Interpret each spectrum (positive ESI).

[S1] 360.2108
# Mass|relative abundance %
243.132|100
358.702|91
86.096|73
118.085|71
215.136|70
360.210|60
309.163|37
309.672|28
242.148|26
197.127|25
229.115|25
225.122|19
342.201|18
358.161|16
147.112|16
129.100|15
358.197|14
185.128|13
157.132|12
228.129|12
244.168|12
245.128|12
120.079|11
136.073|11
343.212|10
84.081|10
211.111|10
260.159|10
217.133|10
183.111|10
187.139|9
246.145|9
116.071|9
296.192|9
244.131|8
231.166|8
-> Likely formula C16H29N3O6 ([M+H]+, ion C16H30N3O6+). Estimated probability 0.94. RT = 2.3 min.
Fragment ions: 84.081 C5H10N+; 86.096 C5H12N+; 116.071 C5H10NO2+; 118.085 C5H12NO2+; 120.079 C8H10N+; 129.100 C6H13N2O+; 147.112 C6H15N2O2+; 157.132 C8H17N2O+; 183.111 C9H15N2O2+ (C7H15NO4 lost); 185.128 C9H17N2O2+ (C7H13NO4 lost); 197.127 C10H17N2O2+ (C6H13NO4 lost); 211.111 C15H15O+ (CH15N3O5 lost); 215.136 C10H19N2O3+ (C6H11NO3 lost); 217.133 C13H17N2O+ (C3H13NO5 lost); 225.122 C11H17N2O3+ (C5H13NO3 lost); 229.115 C10H17N2O4+ (C6H13NO2 lost); 231.166 C11H23N2O3+ (C5H7NO3 lost); 242.148 C11H20N3O3+ (C5H10O3 lost); 243.132 C11H19N2O4+ (C5H11NO2 lost); 244.131 C15H18NO2+ (CH12N2O4 lost); 245.128 C14H17N2O2+ (C2H13NO4 lost); 260.159 C11H22N3O4+ (C5H8O2 lost); 342.201 C16H28N3O5+ (H2O lost); 360.210 C16H30N3O6+ (precursor)

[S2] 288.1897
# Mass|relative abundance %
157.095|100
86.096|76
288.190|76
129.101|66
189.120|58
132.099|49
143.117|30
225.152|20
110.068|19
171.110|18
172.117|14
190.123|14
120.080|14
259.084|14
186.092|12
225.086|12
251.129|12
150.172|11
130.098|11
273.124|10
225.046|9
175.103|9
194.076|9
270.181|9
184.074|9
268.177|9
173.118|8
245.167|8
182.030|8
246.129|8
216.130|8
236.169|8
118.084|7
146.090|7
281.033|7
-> Likely formula C13H25N3O4 ([M+H]+, ion C13H26N3O4+). Class: Polypeptides. Estimated probability 0.93. RT = 2.3 min.
Candidates for C13H25N3O4 [M+H]+, with the chance of each: Val-Gly-Leu, CC(C)CC(NC(=O)CNC(=O)C(N)C(C)C)C(=O)O, p=0.22; Val-Gly-Ile, CCC(C)C(NC(=O)CNC(=O)C(N)C(C)C)C(=O)O, p=0.16; not listed, p=0.62
Fragment ions: 86.096 C5H12N+; 118.084 C5H12NO2+ (C8H14N2O2 lost); 120.080 C8H10N+ (C5H16N2O4 lost); 129.101 C6H13N2O+ (C7H13NO3 lost); 143.117 C7H15N2O+ (C6H11NO3 lost); 146.090 C5H12N3O2+ (C8H14O2 lost); 157.095 C7H13N2O2+ (C6H13NO2 lost); 171.110 C8H15N2O2+ (C5H11NO2 lost); 173.118 C9H17O3+ (C4H9N3O lost); 189.120 C8H17N2O3+ (C5H9NO lost); 270.181 C13H24N3O3+ (H2O lost); 288.190 C13H26N3O4+ (precursor)

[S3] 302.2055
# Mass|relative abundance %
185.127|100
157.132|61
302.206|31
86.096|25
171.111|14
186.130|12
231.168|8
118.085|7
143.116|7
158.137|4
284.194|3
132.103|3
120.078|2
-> Likely formula C14H27N3O4 ([M+H]+, ion C14H28N3O4+). Estimated probability 1.00. RT = 2.3 min.
Candidates for C14H27N3O4 [M+H]+, with the chance of each: Ala-Leu-Val, CC(C)CC(NC(=O)C(C)N)C(=O)NC(C(=O)O)C(C)C, p=0.18; Ala-Ile-Val, CCC(C)C(NC(=O)C(C)N)C(=O)NC(C(=O)O)C(C)C, p=0.09; Ala-Val-Leu, CC(C)CC(NC(=O)C(NC(=O)C(C)N)C(C)C)C(=O)O, p=0.03; not listed, p=0.70
Fragment ions: 86.096 C5H12N+; 118.085 C5H12NO2+ (C9H16N2O2 lost); 143.116 C7H15N2O+ (C7H13NO3 lost); 157.132 C8H17N2O+ (C6H11NO3 lost); 171.111 C8H15N2O2+ (C6H13NO2 lost); 185.127 C9H17N2O2+ (C5H11NO2 lost); 231.168 C11H23N2O3+ (C3H5NO lost); 302.206 C14H28N3O4+ (precursor)

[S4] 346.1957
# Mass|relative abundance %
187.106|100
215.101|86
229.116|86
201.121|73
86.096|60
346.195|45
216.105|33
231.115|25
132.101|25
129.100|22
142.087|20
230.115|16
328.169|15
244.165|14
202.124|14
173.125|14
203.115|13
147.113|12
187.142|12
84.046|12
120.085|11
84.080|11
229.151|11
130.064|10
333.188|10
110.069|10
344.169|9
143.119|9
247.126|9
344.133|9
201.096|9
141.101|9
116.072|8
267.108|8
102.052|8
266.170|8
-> Likely formula C15H27N3O6 ([M+H]+, ion C15H28N3O6+). Estimated probability 0.95. RT = 2.3 min.
Fragment ions: 84.046 C4H6NO+; 84.080 C5H10N+; 86.096 C5H12N+; 110.069 C5H8N3+; 129.100 C6H13N2O+; 130.064 C9H8N+; 132.101 C6H14NO2+; 141.101 C7H13N2O+; 142.087 C7H12NO2+; 147.113 C6H15N2O2+ (C9H13NO4 lost); 173.125 C8H17N2O2+ (C7H11NO4 lost); 187.106 C8H15N2O3+ (C7H13NO3 lost); 187.142 C9H19N2O2+ (C6H9NO4 lost); 201.121 C9H17N2O3+ (C6H11NO3 lost); 203.115 C12H15N2O+ (C3H13NO5 lost); 215.101 C9H15N2O4+ (C6H13NO2 lost); 229.116 C10H17N2O4+ (C5H11NO2 lost); 229.151 C11H21N2O3+ (C4H7NO3 lost); 230.115 C14H16NO2+ (CH12N2O4 lost); 244.165 C11H22N3O3+ (C4H6O3 lost); 247.126 C10H19N2O5+ (C5H9NO lost); 266.170 C10H24N3O5+ (C5H4O lost); 346.195 C15H28N3O6+ (precursor)

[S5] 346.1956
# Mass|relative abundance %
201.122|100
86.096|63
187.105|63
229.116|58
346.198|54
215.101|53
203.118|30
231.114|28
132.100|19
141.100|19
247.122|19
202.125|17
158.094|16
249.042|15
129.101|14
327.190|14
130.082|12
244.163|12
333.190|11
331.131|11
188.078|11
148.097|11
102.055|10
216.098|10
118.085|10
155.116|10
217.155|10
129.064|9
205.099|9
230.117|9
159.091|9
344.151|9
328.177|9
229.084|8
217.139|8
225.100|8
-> Likely formula C15H27N3O6 ([M+H]+, ion C15H28N3O6+). Estimated probability 0.93. RT = 2.3 min.
Fragment ions: 86.096 C5H12N+; 102.055 C4H8NO2+; 118.085 C5H12NO2+; 129.064 C5H9N2O2+; 129.101 C6H13N2O+; 132.100 C6H14NO2+; 141.100 C7H13N2O+; 148.097 C6H14NO3+ (C9H14N2O3 lost); 155.116 C8H15N2O+ (C7H13NO5 lost); 158.094 C11H12N+ (C4H16N2O6 lost); 159.091 C10H11N2+ (C5H17NO6 lost); 187.105 C8H15N2O3+ (C7H13NO3 lost); 201.122 C9H17N2O3+ (C6H11NO3 lost); 203.118 C12H15N2O+ (C3H13NO5 lost); 215.101 C9H15N2O4+ (C6H13NO2 lost); 217.155 C10H21N2O3+ (C5H7NO3 lost); 229.116 C10H17N2O4+ (C5H11NO2 lost); 231.114 C13H15N2O2+ (C2H13NO4 lost); 244.163 C11H22N3O3+ (C4H6O3 lost); 346.198 C15H28N3O6+ (precursor)

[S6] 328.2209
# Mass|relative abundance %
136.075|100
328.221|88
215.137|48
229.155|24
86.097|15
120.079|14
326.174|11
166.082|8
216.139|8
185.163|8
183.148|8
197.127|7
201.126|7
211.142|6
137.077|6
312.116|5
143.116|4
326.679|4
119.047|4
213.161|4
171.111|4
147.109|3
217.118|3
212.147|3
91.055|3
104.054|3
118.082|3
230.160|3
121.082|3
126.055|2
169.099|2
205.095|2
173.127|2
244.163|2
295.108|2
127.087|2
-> Likely formula C16H29N3O4 ([M+H]+, ion C16H30N3O4+). Estimated probability 0.91. RT = 2.3 min.
Candidates for C16H29N3O4 [M+H]+, with the chance of each: Ile-Pro-Val, CCC(C)C(N)C(=O)N1CCCC1C(=O)NC(C(=O)O)C(C)C, p=0.13; Leu-Pro-Val, CC(C)CC(N)C(=O)N1CCCC1C(=O)NC(C(=O)O)C(C)C, p=0.06; Leu-Val-Pro, CC(C)CC(N)C(=O)NC(C(=O)N1CCCC1C(=O)O)C(C)C, p=0.03; not listed, p=0.78
Fragment ions: 86.097 C5H12N+; 120.079 C8H10N+; 136.075 C8H10NO+ (C8H20N2O3 lost); 143.116 C7H15N2O+ (C9H15NO3 lost); 166.082 C4H12N3O4+ (C12H18 lost); 183.148 C10H19N2O+ (C6H11NO3 lost); 185.163 C10H21N2O+ (C6H9NO3 lost); 197.127 C10H17N2O2+ (C6H13NO2 lost); 201.126 C14H17O+ (C2H13N3O3 lost); 211.142 C11H19N2O2+ (C5H11NO2 lost); 215.137 C10H19N2O3+ (C6H11NO lost); 328.221 C16H30N3O4+ (precursor)

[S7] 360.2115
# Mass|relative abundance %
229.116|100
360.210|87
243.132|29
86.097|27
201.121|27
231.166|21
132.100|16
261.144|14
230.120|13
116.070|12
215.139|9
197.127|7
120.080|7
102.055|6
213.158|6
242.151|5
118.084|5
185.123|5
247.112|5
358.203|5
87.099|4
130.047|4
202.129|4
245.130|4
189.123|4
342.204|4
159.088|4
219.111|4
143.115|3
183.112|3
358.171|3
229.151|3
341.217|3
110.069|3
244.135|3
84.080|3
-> Likely formula C16H29N3O6 ([M+H]+, ion C16H30N3O6+). Estimated probability 0.90. RT = 2.4 min.
Fragment ions: 86.097 C5H12N+; 102.055 C4H8NO2+; 116.070 C5H10NO2+; 118.084 C5H12NO2+; 120.080 C8H10N+; 130.047 C5H8NO3+; 132.100 C6H14NO2+; 197.127 C10H17N2O2+ (C6H13NO4 lost); 201.121 C9H17N2O3+ (C7H13NO3 lost); 213.158 C11H21N2O2+ (C5H9NO4 lost); 229.116 C10H17N2O4+ (C6H13NO2 lost); 231.166 C11H23N2O3+ (C5H7NO3 lost); 243.132 C11H19N2O4+ (C5H11NO2 lost); 261.144 C11H21N2O5+ (C5H9NO lost); 360.210 C16H30N3O6+ (precursor)

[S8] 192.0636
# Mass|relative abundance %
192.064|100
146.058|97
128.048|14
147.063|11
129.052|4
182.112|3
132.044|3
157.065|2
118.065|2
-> Likely formula C10H9NO3 ([M+H]+, ion C10H10NO3+). Estimated probability 0.98. RT = 2.4 min.
Candidates for C10H9NO3 [M+H]+, with the chance of each: (2-oxo-2,3-dihydro-1H-indol-3-yl)acetic acid, O=C(O)CC1C(O)=Nc2ccccc21, p=0.22; 3-oxo-2,4-dihydro-1H-quinoline-2-carboxylic acid, O=C(O)C1Nc2ccccc2CC1=O, p=0.06; 2-oxo-1,2,3,4-tetrahydroquinoline-4-carboxylic acid, O=C(O)C1CC(O)=Nc2ccccc21, p=0.03; 5-hydroxyindole-3-acetic acid, O=C(O)Cc1c[nH]c2ccc(O)cc12, p=0.03; not listed, p=0.66
Fragment ions: 128.048 C9H6N+ (CH2O2 + H2O lost); 146.058 C9H8NO+ (CH2O2 lost); 192.064 C10H10NO3+ (precursor)

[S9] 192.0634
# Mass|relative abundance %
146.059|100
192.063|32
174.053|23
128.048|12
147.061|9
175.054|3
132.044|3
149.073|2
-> The ion is C10H10NO3+. Class: Indoles and derivatives. Estimated probability 1.00. RT = 2.4 min.
Fragment ions: 128.048 C9H6N+ (CH2O2 + H2O lost); 146.059 C9H8NO+ (CH2O2 lost); 174.053 C10H8NO2+ (H2O lost); 192.063 C10H10NO3+ (precursor)

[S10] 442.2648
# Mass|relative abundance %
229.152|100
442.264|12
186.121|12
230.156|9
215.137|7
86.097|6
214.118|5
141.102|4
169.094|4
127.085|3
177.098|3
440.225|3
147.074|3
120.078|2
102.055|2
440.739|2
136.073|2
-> Likely formula C20H35N5O6 ([M+H]+, ion C20H36N5O6+). Estimated probability 0.95. RT = 2.5 min.
Candidates for C20H35N5O6 [M+H]+, with the chance of each: CCC(C)C(NC(=O)C1CCCN1C(=O)C(NC(=O)C(N)CC(N)=O)C(C)C)C(=O)O (in silico), p=0.12; CC(C)CC(NC(=O)C1CCCN1C(=O)C(NC(=O)C(N)CC(N)=O)C(C)C)C(=O)O (in silico), p=0.06; not listed, p=0.82
Fragment ions: 86.097 C5H12N+; 141.102 C7H13N2O+; 186.121 C8H16N3O2+; 214.118 C9H16N3O3+; 215.137 C10H19N2O3+; 229.152 C11H21N2O3+; 442.264 C20H36N5O6+ (precursor)

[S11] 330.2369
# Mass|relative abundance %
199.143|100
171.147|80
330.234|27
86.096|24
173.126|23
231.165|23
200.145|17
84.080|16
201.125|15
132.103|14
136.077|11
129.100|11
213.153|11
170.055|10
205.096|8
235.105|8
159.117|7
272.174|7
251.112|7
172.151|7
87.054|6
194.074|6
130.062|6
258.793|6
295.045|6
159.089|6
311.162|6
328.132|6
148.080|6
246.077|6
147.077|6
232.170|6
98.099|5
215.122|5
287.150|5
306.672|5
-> Likely formula C16H31N3O4 ([M+H]+, ion C16H32N3O4+). Estimated probability 0.94. RT = 2.5 min.
Candidates for C16H31N3O4 [M+H]+, with the chance of each: Val-Val-Ile, CCC(C)C(NC(=O)C(NC(=O)C(N)C(C)C)C(C)C)C(=O)O, p=0.16; Val-Val-Leu, CC(C)CC(NC(=O)C(NC(=O)C(N)C(C)C)C(C)C)C(=O)O, p=0.12; not listed, p=0.72
Fragment ions: 84.080 C5H10N+; 86.096 C5H12N+; 87.054 C3H7N2O+; 129.100 C6H13N2O+; 147.077 C5H11N2O3+ (C11H21NO lost); 159.117 C12H15+ (C4H17N3O4 lost); 170.055 C6H8N3O3+ (C10H24O lost); 171.147 C9H19N2O+ (C7H13NO3 lost); 173.126 C8H17N2O2+ (C8H15NO2 lost); 199.143 C10H19N2O2+ (C6H13NO2 lost); 201.125 C14H17O+ (C2H15N3O3 lost); 330.234 C16H32N3O4+ (precursor)

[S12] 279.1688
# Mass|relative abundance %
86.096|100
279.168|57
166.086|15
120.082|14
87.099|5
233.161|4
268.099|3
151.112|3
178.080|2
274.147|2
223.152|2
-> [M+H]+ of H-Leu-Phe-OH (C15H22N2O3); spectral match. CC(C)CC(N)C(=O)NC(Cc1ccccc1)C(=O)O Stereochemistry is not determined. Belongs to Organic acids and derivatives > Carboxylic acids and derivatives. RT = 2.5 min.
Fragment ions: 86.096 C5H12N+ (C10H11NO3 lost); 120.082 C8H10N+ (C7H13NO3 lost); 166.086 C9H12NO2+ (C6H11NO lost); 233.161 C14H21N2O+ (CH2O2 lost); 279.168 C15H23N2O3+ (precursor)

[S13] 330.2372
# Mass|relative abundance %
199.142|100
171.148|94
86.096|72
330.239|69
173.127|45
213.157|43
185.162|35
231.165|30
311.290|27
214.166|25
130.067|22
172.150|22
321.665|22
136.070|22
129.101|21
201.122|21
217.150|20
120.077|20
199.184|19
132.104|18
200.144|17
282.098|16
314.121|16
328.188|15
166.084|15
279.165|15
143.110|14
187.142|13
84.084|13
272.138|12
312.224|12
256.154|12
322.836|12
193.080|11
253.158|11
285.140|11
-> Likely formula C16H31N3O4 ([M+H]+, ion C16H32N3O4+). Estimated probability 0.92. RT = 2.5 min.
Candidates for C16H31N3O4 [M+H]+, with the chance of each: Val-Val-Ile, CCC(C)C(NC(=O)C(NC(=O)C(N)C(C)C)C(C)C)C(=O)O, p=0.15; Val-Val-Leu, CC(C)CC(NC(=O)C(NC(=O)C(N)C(C)C)C(C)C)C(=O)O, p=0.12; not listed, p=0.73
Fragment ions: 86.096 C5H12N+; 120.077 C3H10N3O2+; 129.101 C6H13N2O+; 136.070 C3H10N3O3+ (C13H22O lost); 166.084 C9H12NO2+ (C7H20N2O2 lost); 171.148 C9H19N2O+ (C7H13NO3 lost); 173.127 C8H17N2O2+ (C8H15NO2 lost); 185.162 C10H21N2O+ (C6H11NO3 lost); 187.142 C9H19N2O2+ (C7H13NO2 lost); 199.142 C10H19N2O2+ (C6H13NO2 lost); 201.122 C9H17N2O3+ (C7H15NO lost); 213.157 C11H21N2O2+ (C5H11NO2 lost); 256.154 C13H22NO4+ (C3H10N2 lost); 312.224 C16H30N3O3+ (H2O lost); 330.239 C16H32N3O4+ (precursor)

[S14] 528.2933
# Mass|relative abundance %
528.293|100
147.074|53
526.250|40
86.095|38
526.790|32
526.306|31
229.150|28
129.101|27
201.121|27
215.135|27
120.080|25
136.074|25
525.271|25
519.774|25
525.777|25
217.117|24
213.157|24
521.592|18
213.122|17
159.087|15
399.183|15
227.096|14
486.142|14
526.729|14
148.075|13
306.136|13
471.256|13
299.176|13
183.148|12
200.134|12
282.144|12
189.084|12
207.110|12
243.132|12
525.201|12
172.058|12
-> Unknown. RT = 2.5 min

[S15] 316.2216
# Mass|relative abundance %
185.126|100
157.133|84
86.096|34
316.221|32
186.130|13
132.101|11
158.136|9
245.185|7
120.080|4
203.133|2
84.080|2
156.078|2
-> Likely formula C15H29N3O4 ([M+H]+, ion C15H30N3O4+). Estimated probability 0.96. RT = 2.6 min.
Candidates for C15H29N3O4 [M+H]+, with the chance of each: Ala-Ile-Ile, CCC(C)C(NC(=O)C(NC(=O)C(C)N)C(C)CC)C(=O)O, p=0.08; Ala-Ile-Leu, CCC(C)C(NC(=O)C(C)N)C(=O)NC(CC(C)C)C(=O)O, p=0.06; Ala-Leu-Ile, CCC(C)C(NC(=O)C(CC(C)C)NC(=O)C(C)N)C(=O)O, p=0.05; Ala-Leu-Leu, CC(C)CC(NC(=O)C(CC(C)C)NC(=O)C(C)N)C(=O)O, p=0.03; not listed, p=0.78
Fragment ions: 86.096 C5H12N+; 120.080 C8H10N+ (C7H20N2O4 lost); 132.101 C6H14NO2+ (C9H16N2O2 lost); 157.133 C8H17N2O+ (C7H13NO3 lost); 185.126 C9H17N2O2+ (C6H13NO2 lost); 245.185 C12H25N2O3+ (C3H5NO lost); 316.221 C15H30N3O4+ (precursor)

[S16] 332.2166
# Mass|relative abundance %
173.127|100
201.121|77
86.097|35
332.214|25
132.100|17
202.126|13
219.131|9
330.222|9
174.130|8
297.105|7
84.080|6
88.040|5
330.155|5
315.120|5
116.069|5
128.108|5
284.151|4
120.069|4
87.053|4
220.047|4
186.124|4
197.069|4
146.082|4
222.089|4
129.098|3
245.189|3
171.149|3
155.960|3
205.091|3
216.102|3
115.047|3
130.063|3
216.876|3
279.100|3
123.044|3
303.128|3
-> Likely formula C15H29N3O5 ([M+H]+, ion C15H30N3O5+). Class: Carboxylic acids and derivatives. Estimated probability 0.97. RT = 2.6 min.
Candidates for C15H29N3O5 [M+H]+, with the chance of each: Ser-Leu-Leu, CC(C)CC(NC(=O)C(CC(C)C)NC(=O)C(N)CO)C(=O)O, p=0.23; Ser-Leu-Ile, CCC(C)C(NC(=O)C(CC(C)C)NC(=O)C(N)CO)C(=O)O, p=0.09; Ser-Ile-Leu, CCC(C)C(NC(=O)C(N)CO)C(=O)NC(CC(C)C)C(=O)O, p=0.07; Ser-Ile-Ile, CCC(C)C(NC(=O)C(NC(=O)C(N)CO)C(C)CC)C(=O)O, p=0.05; not listed, p=0.56
Fragment ions: 84.080 C5H10N+; 86.097 C5H12N+; 88.040 C3H6NO2+; 116.069 C5H10NO2+; 128.108 C7H14NO+; 132.100 C6H14NO2+; 173.127 C8H17N2O2+ (C7H13NO3 lost); 201.121 C9H17N2O3+ (C6H13NO2 lost); 219.131 C9H19N2O4+ (C6H11NO lost); 332.214 C15H30N3O5+ (precursor)

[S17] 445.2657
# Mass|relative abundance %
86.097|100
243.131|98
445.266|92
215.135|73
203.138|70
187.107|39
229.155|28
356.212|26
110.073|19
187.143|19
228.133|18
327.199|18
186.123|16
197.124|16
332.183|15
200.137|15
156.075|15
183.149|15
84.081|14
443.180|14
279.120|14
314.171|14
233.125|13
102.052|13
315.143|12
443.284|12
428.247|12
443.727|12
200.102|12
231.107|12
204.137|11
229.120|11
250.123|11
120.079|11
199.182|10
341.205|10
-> Likely formula C20H36N4O7 ([M+H]+, ion C20H37N4O7+). Estimated probability 0.93. RT = 2.6 min.
Fragment ions: 84.081 C5H10N+; 86.097 C5H12N+; 120.079 C8H10N+; 156.075 C6H10N3O2+; 183.149 C10H19N2O+; 186.123 C8H16N3O2+; 187.107 C8H15N2O3+; 187.143 C9H19N2O2+; 197.124 C5H17N4O4+; 200.102 C8H14N3O3+; 200.137 C9H18N3O2+; 203.138 C9H19N2O3+; 204.137 C13H18NO+; 215.135 C10H19N2O3+; 228.133 C10H18N3O3+; 229.120 C15H17O2+; 231.107 C8H15N4O4+; 279.120 C10H19N2O7+ (C10H18N2 lost); 315.143 C15H23O7+ (C5H14N4 lost); 327.199 C15H27N4O4+ (C5H10O3 lost); 341.205 C17H29N2O5+ (C3H8N2O2 lost); 356.212 C17H30N3O5+ (C3H7NO2 lost); 445.266 C20H37N4O7+ (precursor)

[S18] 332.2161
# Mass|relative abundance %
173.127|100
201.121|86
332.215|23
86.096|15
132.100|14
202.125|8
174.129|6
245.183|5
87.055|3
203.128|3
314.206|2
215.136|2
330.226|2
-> Likely formula C15H29N3O5 ([M+H]+, ion C15H30N3O5+). Class: Carboxylic acids and derivatives. Estimated probability 0.99. RT = 2.6 min.
Candidates for C15H29N3O5 [M+H]+, with the chance of each: Ser-Leu-Leu, CC(C)CC(NC(=O)C(CC(C)C)NC(=O)C(N)CO)C(=O)O, p=0.23; Ser-Leu-Ile, CCC(C)C(NC(=O)C(CC(C)C)NC(=O)C(N)CO)C(=O)O, p=0.09; Ser-Ile-Leu, CCC(C)C(NC(=O)C(N)CO)C(=O)NC(CC(C)C)C(=O)O, p=0.07; Ser-Ile-Ile, CCC(C)C(NC(=O)C(NC(=O)C(N)CO)C(C)CC)C(=O)O, p=0.05; not listed, p=0.56
Fragment ions: 86.096 C5H12N+; 132.100 C6H14NO2+; 173.127 C8H17N2O2+ (C7H13NO3 lost); 201.121 C9H17N2O3+ (C6H13NO2 lost); 245.183 C12H25N2O3+ (C3H5NO2 lost); 332.215 C15H30N3O5+ (precursor)

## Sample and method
Organism: Mus musculus
Mass spectrometer: maXis
Preparation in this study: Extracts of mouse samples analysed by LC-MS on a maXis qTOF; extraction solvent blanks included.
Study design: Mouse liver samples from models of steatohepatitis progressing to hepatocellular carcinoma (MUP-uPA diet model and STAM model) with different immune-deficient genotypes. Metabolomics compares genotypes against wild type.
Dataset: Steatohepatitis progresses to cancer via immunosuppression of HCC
